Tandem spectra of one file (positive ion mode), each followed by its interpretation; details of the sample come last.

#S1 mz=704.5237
184.074/100(C5H15NO4P+)  704.523/2(C38H75NO8P+ (precursor))
Result: C38H75NO8P+; most likely C38H74NO8P as [M+H]+. No structure assigned. Class: Glycerophospholipids. (p = 1.00).

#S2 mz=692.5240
184.073/100(C5H15NO4P+)  398.830/2
Result: Level 3: PC 29:0 | C37H74NO8P | [M+H]+.

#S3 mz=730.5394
184.074/100(C5H15NO4P+)  730.539/3(C40H77NO8P+ (precursor))
Result: Composition C40H77NO8P+; not identified further. Class: Glycerophospholipids. (p = 0.91).

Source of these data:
Organism or sample type: Homo sapiens
Acquired on: Thermo Q Exactive Orbitrap
Study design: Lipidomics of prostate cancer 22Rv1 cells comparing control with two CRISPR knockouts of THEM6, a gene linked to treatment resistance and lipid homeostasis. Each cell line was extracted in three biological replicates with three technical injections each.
Strain: 22Rv1
Extract: butanol-methanol 1:1
Genotype: THEM6 knockout 2 (CRISPR)
Material: prostate cancer cells
Sample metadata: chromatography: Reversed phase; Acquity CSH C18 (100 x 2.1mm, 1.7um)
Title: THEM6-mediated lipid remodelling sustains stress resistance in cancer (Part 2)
